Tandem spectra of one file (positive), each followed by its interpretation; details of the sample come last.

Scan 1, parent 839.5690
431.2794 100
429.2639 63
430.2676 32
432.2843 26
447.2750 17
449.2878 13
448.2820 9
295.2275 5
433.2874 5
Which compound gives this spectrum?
Composition C48H80NaO10+; not identified further. Class: Steroids and steroid derivatives. Estimated probability 1.00. Retention time: 300 s.

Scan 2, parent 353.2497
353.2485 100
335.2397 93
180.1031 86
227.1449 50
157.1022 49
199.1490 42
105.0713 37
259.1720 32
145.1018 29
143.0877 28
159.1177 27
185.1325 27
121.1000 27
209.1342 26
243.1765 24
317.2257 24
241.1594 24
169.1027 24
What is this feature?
Composition C24H33O2+; not identified further. Class: Steroids and steroid derivatives. Estimated probability 1.00. Retention time: 292 s.
Peak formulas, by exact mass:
- 105.0713 = C8H9+
- 121.1000 = C9H13+
- 143.0877 = C11H11+
- 145.1018 = C11H13+
- 157.1022 = C12H13+
- 159.1177 = C12H15+
- 169.1027 = C13H13+
- 185.1325 = C14H17+
- 199.1490 = C15H19+
- 209.1342 = C16H17+
- 227.1449 = C16H19O+
- 241.1594 = C17H21O+
- 243.1765 = C17H23O+
- 259.1720 = C17H23O2+ loss of C7H10
- 317.2257 = C24H29+ loss of 2 H2O
- 335.2397 = C24H31O+ loss of H2O
- 353.2485 = precursor
Possible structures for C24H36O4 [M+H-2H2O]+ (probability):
- 3,12-Diketocholanic acid, CC(CCC(=O)O)C1CCC2C3CCC4CC(=O)CCC4(C)C3CC(=O)C12C 0.12
- none of these 0.88

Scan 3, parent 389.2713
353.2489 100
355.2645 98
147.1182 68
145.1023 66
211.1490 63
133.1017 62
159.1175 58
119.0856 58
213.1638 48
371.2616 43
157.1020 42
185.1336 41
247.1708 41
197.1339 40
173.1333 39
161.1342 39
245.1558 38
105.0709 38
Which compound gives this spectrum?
Composition C24H37O4+; not identified further. Estimated probability 1.00. Retention time: 304 s.
Peak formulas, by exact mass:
- 105.0709 = C8H9+
- 119.0856 = C9H11+
- 133.1017 = C10H13+
- 145.1023 = C11H13+
- 147.1182 = C11H15+
- 157.1020 = C12H13+
- 159.1175 = C12H15+
- 161.1342 = C12H17+
- 173.1333 = C13H17+
- 185.1336 = C14H17+
- 197.1339 = C15H17+
- 211.1490 = C16H19+
- 213.1638 = C16H21+
- 245.1558 = C16H21O2+
- 247.1708 = C16H23O2+
- 353.2489 = C24H33O2+ loss of 2 H2O
- 371.2616 = C24H35O3+ loss of H2O

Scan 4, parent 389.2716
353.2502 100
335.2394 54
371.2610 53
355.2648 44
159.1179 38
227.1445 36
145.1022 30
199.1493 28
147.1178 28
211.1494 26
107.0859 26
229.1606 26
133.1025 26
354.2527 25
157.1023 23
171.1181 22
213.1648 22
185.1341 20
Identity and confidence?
Composition C24H37O4+; not identified further. Class: Steroids and steroid derivatives. Estimated probability 1.00. Retention time: 301 s.
Peak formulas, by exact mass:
- 107.0859 = C8H11+
- 133.1025 = C10H13+
- 145.1022 = C11H13+
- 147.1178 = C11H15+
- 157.1023 = C12H13+
- 159.1179 = C12H15+
- 171.1181 = C13H15+
- 185.1341 = C14H17+
- 199.1493 = C15H19+
- 211.1494 = C16H19+
- 213.1648 = C16H21+
- 227.1445 = C16H19O+
- 229.1606 = C16H21O+
- 335.2394 = C24H31O+ loss of 3 H2O
- 353.2502 = C24H33O2+ loss of 2 H2O
- 371.2610 = C24H35O3+ loss of H2O

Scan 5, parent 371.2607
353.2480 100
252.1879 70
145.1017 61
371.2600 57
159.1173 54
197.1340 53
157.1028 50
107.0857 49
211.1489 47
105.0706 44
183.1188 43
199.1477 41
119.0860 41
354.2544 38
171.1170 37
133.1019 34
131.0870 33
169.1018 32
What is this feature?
Composition C24H35O3+; not identified further. Possibly formed in the source. Estimated probability 1.00. Retention time: 289 s.
Peak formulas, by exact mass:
- 105.0706 = C8H9+
- 107.0857 = C8H11+
- 119.0860 = C9H11+
- 131.0870 = C10H11+
- 133.1019 = C10H13+
- 145.1017 = C11H13+
- 157.1028 = C12H13+
- 159.1173 = C12H15+
- 169.1018 = C13H13+
- 171.1170 = C13H15+
- 183.1188 = C14H15+
- 197.1340 = C15H17+
- 199.1477 = C15H19+
- 211.1489 = C16H19+
- 353.2480 = C24H33O2+ loss of H2O
- 371.2600 = precursor

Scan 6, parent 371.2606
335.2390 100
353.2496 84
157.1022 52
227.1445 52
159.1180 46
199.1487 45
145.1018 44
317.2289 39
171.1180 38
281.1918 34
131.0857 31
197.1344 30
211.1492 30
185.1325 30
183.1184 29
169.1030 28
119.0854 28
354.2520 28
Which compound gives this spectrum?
Composition C24H35O3+; not identified further. Estimated probability 1.00. Retention time: 293 s.
Peak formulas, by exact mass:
- 119.0854 = C9H11+
- 131.0857 = C10H11+
- 145.1018 = C11H13+
- 157.1022 = C12H13+
- 159.1180 = C12H15+
- 169.1030 = C13H13+
- 171.1180 = C13H15+
- 183.1184 = C14H15+
- 185.1325 = C14H17+
- 197.1344 = C15H17+
- 199.1487 = C15H19+
- 211.1492 = C16H19+
- 227.1445 = C16H19O+
- 281.1918 = C20H25O+ loss of C4H10O2
- 317.2289 = C24H29+ loss of 3 H2O
- 335.2390 = C24H31O+ loss of 2 H2O
- 353.2496 = C24H33O2+ loss of H2O

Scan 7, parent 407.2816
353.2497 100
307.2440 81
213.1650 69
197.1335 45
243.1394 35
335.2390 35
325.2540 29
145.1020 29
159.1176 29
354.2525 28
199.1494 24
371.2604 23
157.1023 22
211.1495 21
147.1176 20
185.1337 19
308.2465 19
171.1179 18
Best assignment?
Putatively 3-alpha-7-beta-12-keto (C24H38O5, [M+H]+): CC(CCC(=O)O)C1CCC2C3C(O)CC4CC(O)CCC4(C)C3CC(=O)C12C. Retention time: 288 s.
Peak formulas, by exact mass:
- 145.1020 = C11H13+
- 147.1176 = C11H15+
- 157.1023 = C12H13+
- 159.1176 = C12H15+
- 171.1179 = C13H15+
- 185.1337 = C14H17+
- 197.1335 = C15H17+
- 199.1494 = C15H19+
- 211.1495 = C16H19+
- 213.1650 = C16H21+
- 307.2440 = C23H31+
- 325.2540 = C23H33O+ loss of CH6O4
- 335.2390 = C24H31O+ loss of H8O4
- 353.2497 = C24H33O2+ loss of 3 H2O
- 371.2604 = C24H35O3+ loss of 2 H2O

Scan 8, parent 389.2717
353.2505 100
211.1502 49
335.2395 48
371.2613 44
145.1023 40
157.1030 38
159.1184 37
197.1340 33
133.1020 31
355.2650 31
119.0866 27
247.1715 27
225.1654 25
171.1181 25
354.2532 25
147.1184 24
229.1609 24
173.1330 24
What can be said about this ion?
Composition C24H37O4+; not identified further. Class: Steroids and steroid derivatives. Estimated probability 1.00. Retention time: 294 s.
Peak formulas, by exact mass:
- 119.0866 = C9H11+
- 133.1020 = C10H13+
- 145.1023 = C11H13+
- 147.1184 = C11H15+
- 157.1030 = C12H13+
- 159.1184 = C12H15+
- 171.1181 = C13H15+
- 173.1330 = C13H17+
- 197.1340 = C15H17+
- 211.1502 = C16H19+
- 225.1654 = C17H21+
- 229.1609 = C16H21O+
- 247.1715 = C16H23O2+
- 335.2395 = C24H31O+ loss of 3 H2O
- 353.2505 = C24H33O2+ loss of 2 H2O
- 371.2613 = C24H35O3+ loss of H2O

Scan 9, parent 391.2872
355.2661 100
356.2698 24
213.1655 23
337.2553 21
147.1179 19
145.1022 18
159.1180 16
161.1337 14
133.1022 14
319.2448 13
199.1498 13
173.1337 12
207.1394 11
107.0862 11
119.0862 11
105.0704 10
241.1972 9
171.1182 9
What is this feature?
Composition C24H39O4+; not identified further. Estimated probability 1.00. Retention time: 297 s.
Peak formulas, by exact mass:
- 105.0704 = C8H9+
- 107.0862 = C8H11+
- 119.0862 = C9H11+
- 133.1022 = C10H13+
- 145.1022 = C11H13+
- 147.1179 = C11H15+
- 159.1180 = C12H15+
- 161.1337 = C12H17+
- 171.1182 = C13H15+
- 173.1337 = C13H17+
- 199.1498 = C15H19+
- 207.1394 = C13H19O2+
- 213.1655 = C16H21+
- 241.1972 = C18H25+
- 319.2448 = C24H31+ loss of H8O4
- 337.2553 = C24H33O+ loss of 3 H2O
- 355.2661 = C24H35O2+ loss of 2 H2O

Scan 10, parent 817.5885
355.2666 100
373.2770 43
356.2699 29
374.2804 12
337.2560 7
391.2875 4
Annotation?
Composition C48H81O10+; not identified further. Estimated probability 1.00. Retention time: 296 s.
Peak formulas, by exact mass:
- 355.2666 = C24H35O2+
- 373.2770 = C24H37O3+
- 391.2875 = C24H39O4+
Possible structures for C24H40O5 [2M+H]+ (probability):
- cholic acid, CC(CCC(=O)O)C1CCC2C3C(O)CC4CC(O)CCC4(C)C3CC(O)C12C 0.30
- none of these 0.70

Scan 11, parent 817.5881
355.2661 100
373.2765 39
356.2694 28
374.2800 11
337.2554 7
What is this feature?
Composition C48H81O10+; not identified further. Estimated probability 1.00. Retention time: 297 s.
Peak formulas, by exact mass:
- 355.2661 = C24H35O2+
- 373.2765 = C24H37O3+
Possible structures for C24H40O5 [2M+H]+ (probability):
- cholic acid, CC(CCC(=O)O)C1CCC2C3C(O)CC4CC(O)CCC4(C)C3CC(O)C12C 0.30
- none of these 0.70

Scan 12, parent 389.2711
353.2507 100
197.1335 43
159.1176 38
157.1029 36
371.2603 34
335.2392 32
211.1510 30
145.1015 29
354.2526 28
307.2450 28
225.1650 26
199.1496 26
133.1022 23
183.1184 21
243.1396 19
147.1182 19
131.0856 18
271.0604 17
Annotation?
Composition C24H37O4+; not identified further. Estimated probability 1.00. Retention time: 288 s.
Peak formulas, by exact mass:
- 131.0856 = C10H11+
- 133.1022 = C10H13+
- 145.1015 = C11H13+
- 147.1182 = C11H15+
- 157.1029 = C12H13+
- 159.1176 = C12H15+
- 183.1184 = C14H15+
- 197.1335 = C15H17+
- 199.1496 = C15H19+
- 211.1510 = C16H19+
- 225.1650 = C17H21+
- 243.1396 = C16H19O2+
- 307.2450 = C23H31+ loss of CH6O4
- 335.2392 = C24H31O+ loss of 3 H2O
- 353.2507 = C24H33O2+ loss of 2 H2O
- 371.2603 = C24H35O3+ loss of H2O

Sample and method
Source: Acinonyx jubatus
Instrument: maXis
Preparation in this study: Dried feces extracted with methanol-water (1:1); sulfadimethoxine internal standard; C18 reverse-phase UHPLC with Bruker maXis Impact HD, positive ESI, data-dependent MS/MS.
This injection: health: healthy; method: C18 positive ESI maXis; treatment: original diet (Special Beef); material: feces
Study: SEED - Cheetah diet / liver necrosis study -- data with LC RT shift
